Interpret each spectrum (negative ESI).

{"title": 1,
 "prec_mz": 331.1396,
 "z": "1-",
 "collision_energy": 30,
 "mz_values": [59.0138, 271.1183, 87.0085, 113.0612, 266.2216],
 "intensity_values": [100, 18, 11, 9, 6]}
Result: Composition C15H23O8-; not identified further. (p = 0.99). RT = 11.2 min.
Peaks: 271.1183 = C13H19O6- loss of C2H4O2; 113.0612 = C6H9O2-; 87.0085 = C3H3O3-; 59.0138 = C2H3O2-

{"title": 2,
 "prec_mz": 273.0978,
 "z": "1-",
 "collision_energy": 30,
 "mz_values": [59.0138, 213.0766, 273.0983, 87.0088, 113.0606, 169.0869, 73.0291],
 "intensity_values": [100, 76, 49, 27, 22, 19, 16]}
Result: Composition C12H17O7-; not identified further. (p = 0.99). RT = 11.2 min.
Peaks: 273.0983 = C12H17O7- precursor; 213.0766 = C10H13O5- loss of C2H4O2; 169.0869 = C9H13O3- loss of C3H4O4; 113.0606 = C6H9O2- loss of C6H8O5; 87.0088 = C3H3O3- loss of C9H14O4; 73.0291 = C3H5O2-; 59.0138 = C2H3O2-

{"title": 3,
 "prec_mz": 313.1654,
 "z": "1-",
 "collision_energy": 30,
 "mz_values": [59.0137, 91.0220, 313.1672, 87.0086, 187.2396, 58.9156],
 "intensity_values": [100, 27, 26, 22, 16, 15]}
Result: Composition C16H25O6-; not identified further. (p = 0.90). RT = 11.2 min.
Peaks: 313.1672 = C16H25O6- precursor; 87.0086 = C3H3O3-; 59.0137 = C2H3O2-

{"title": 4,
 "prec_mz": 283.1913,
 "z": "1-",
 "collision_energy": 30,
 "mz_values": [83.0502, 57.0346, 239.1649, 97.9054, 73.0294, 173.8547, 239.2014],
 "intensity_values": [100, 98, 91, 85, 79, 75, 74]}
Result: Composition C16H27O4-; not identified further. (p = 0.90). RT = 11.2 min.
Peaks: 239.2014 = C15H27O2- loss of CO2; 239.1649 = C14H23O3- loss of C2H4O; 83.0502 = C5H7O-; 73.0294 = C3H5O2-; 57.0346 = C3H5O-
Chance of each structure for C16H28O4 [M-H]-: 2-(2,4,6-trimethylnon-3-en-2-yl)butanedioic acid, CCCC(C)CC(C)=CC(C)(C)C(CC(=O)O)C(=O)O: 16%; 3-decylidene-5,5-bis(hydroxymethyl)oxolan-2-one, CCCCCCCCCC=C1CC(CO)(CO)OC1=O: 7%; 2-(2-methylidenedodecyl)propanedioic acid, C=C(CCCCCCCCCC)CC(C(=O)O)C(=O)O: 4%; something else: 73%

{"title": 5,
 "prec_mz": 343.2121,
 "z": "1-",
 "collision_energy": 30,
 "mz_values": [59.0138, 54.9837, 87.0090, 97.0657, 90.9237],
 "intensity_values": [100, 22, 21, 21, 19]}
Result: Composition C18H31O6-; not identified further. (p = 0.98). RT = 11.2 min.
Peaks: 97.0657 = C6H9O-; 87.0090 = C3H3O3-; 59.0138 = C2H3O2-

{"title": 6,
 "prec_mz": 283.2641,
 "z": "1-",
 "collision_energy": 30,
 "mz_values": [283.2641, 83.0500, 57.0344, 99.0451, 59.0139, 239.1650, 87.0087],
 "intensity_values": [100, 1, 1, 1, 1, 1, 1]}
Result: Composition C18H35O2-; not identified further. Class: Fatty Acyls. May be an in-source fragment. (p = 0.99). RT = 11.2 min.
Peaks: 283.2641 = C18H35O2- precursor; 99.0451 = C5H7O2- loss of C13H28; 83.0500 = C5H7O-; 59.0139 = C2H3O2-; 57.0344 = C3H5O-

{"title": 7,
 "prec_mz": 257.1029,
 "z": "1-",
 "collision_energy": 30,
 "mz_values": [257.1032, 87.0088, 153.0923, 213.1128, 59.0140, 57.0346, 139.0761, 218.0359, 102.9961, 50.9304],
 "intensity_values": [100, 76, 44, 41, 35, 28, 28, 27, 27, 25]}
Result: Composition C12H17O6-; not identified further. (p = 0.99). RT = 11.2 min.
Peaks: 257.1032 = C12H17O6- precursor; 213.1128 = C11H17O4- loss of CO2; 153.0923 = C9H13O2- loss of C3H4O4; 139.0761 = C8H11O2- loss of C4H6O4; 87.0088 = C3H3O3- loss of C9H14O3; 59.0140 = C2H3O2- loss of C10H14O4; 57.0346 = C3H5O-

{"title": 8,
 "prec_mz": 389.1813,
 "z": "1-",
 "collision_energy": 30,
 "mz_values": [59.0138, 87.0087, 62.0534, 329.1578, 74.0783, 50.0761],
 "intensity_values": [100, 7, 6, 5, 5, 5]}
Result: Composition C18H29O9-; not identified further. (p = 0.98). RT = 11.2 min.
Peaks: 87.0087 = C3H3O3-; 59.0138 = C2H3O2-

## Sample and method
Sample origin: Caenorhabditis elegans
Instrument: Thermo Orbitrap ID-X Tribrid
Sample: medium: NGM plates with OP50, 51 mM NaCl; material: whole worms (day 1 adults); genotype: osm-8(dr170) mutant; time: day 1 adult; method: negative mode lipidomics, C18; chromatography: Reversed phase; Thermo Accucore Vanquish C18+ UHPLC (100 x 2.1mm, 1.5um)
Title: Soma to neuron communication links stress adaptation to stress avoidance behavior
